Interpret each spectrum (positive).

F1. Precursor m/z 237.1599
237.1597:100[C13H21N2O2+ (precursor)] 83.0605:40[C4H7N2+] 95.0855:7[C7H11+] 119.0857:3[C9H11+] 137.0964:2[C9H13O+] 84.0638:2 220.1332:2[C13H18NO2+ loss of NH3] 93.0699:2 144.0809:1 109.1013:1 155.1068:1 207.0995:1 59.0495:1 91.0541:1 111.0805:1 67.0546:1 163.0753:1
Assignment: Ion C13H21N2O2+, likely [M+H]+ of C13H20N2O2; structure open. Elutes at 153 s.

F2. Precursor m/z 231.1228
83.0857:100[C6H11+] 175.0967:81[C8H15O4+ loss of C3H4O] 231.1228:56[C11H19O5+ (precursor)] 111.0806:54[C7H11O+] 135.1171:54[C10H15+ loss of CH4O5] 213.1124:52[C11H17O4+ loss of H2O] 157.0860:39[C8H13O3+ loss of C3H6O2] 167.1068:29[C10H15O2+ loss of CH2O2 + H2O] 121.1014:27[C9H13+] 55.0547:22[C4H7+] 184.1699:18 129.0912:15[C7H13O2+] 69.0702:15[C5H9+] 93.0700:14[C7H9+] 149.0964:13[C10H13O+ loss of CH6O4] 139.0757:12[C8H11O2+ loss of C3H8O3] 57.0340:12[C3H5O+] 95.0855:10[C7H11+] 84.0890:9 107.0856:9[C8H11+] 79.0545:9[C6H7+] 133.1015:8[C10H13+ loss of CH6O5]
Assignment: Ion formula C11H19O5+; adduct and structure open. Elutes at 156 s.

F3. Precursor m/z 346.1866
107.0492:100[C7H7O+] 149.0963:35[C10H13O+] 187.1446:28 86.0966:23 85.0285:21[C4H5O2+] 301.1187:19 226.0867:14 241.0968:12 287.1021:12 137.0600:12[C8H9O2+] 108.0526:9 215.1389:8 138.0553:8 143.1182:8 127.0392:7[C6H7O3+] 329.0952:7 286.1077:7 116.0708:6 164.0706:6[C9H10NO2+] 109.0648:6[C7H9O+] 173.0599:6[C11H9O2+] 166.0500:6[C8H8NO3+]
Assignment: Ion formula C16H28NO7+; adduct and structure open. Elutes at 153 s.

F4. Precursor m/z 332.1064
314.0959:100[C16H16N3O2S+ loss of H2O] 149.0600:86[C9H9O2+] 173.1288:69 280.1081:67[C16H14N3O2+ loss of H4OS] 281.1155:47[C16H15N3O2+•] 86.0965:43[C5H12N+] 297.1116:38[C16H15N3O3+•] 332.1059:28[C16H18N3O3S+ (precursor)] 279.1017:26 315.0995:24 187.0757:23[C12H11O2+] 123.0441:23[C7H7O2+] 149.0711:23[C8H9N2O+] 166.0322:18[C8H8NOS+] 201.1237:16 116.0709:14[C5H10NO2+] 145.0651:14[C10H9O+] 205.0864:12[C12H13O3+] 174.1325:11 99.0441:10[C5H7O2+] 84.0810:10[C5H10N+] 91.8897:9
Assignment: Ion C16H18N3O3S+, likely [M+H]+ of C16H17N3O3S; structure open. Likely class: Benzimidazoles. Elutes at 154 s.

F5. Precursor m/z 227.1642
121.1014:100[C9H13+] 123.0806:98[C8H11O+] 151.1119:53[C10H15O+ loss of C3H8O2] 133.1014:47[C10H13+ loss of C3H10O3] 209.1539:47[C13H21O2+ loss of H2O] 109.1013:40[C8H13+] 71.0494:31[C4H7O+] 191.1068:23 99.0440:23[C5H7O2+] 163.1118:22[C11H15O+ loss of C2H8O2] 127.1119:22[C8H15O+] 119.0857:21[C9H11+] 173.1328:19[C13H17+ loss of 3 H2O] 191.1435:19[C13H19O+ loss of 2 H2O] 93.0699:18[C7H9+] 181.1225:15 85.0648:15[C5H9O+] 107.0856:14[C8H11+] 149.0962:14[C10H13O+ loss of C3H10O2] 95.0856:13[C7H11+] 131.0858:12[C10H11+ loss of C3H12O3] 135.0807:12
Assignment: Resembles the [M+H]+ spectrum of 7-methylidene-10-oxo-4-propan-2-ylundec-5-enoic acid (C=C(C=CC(CCC(=O)O)C(C)C)CCC(C)=O, m/z 253.1798); the precursor differs by -C2H2. That gives C13H22O3 ([M+H]+). The scaffold is a hypothesis. Elutes at 156 s.

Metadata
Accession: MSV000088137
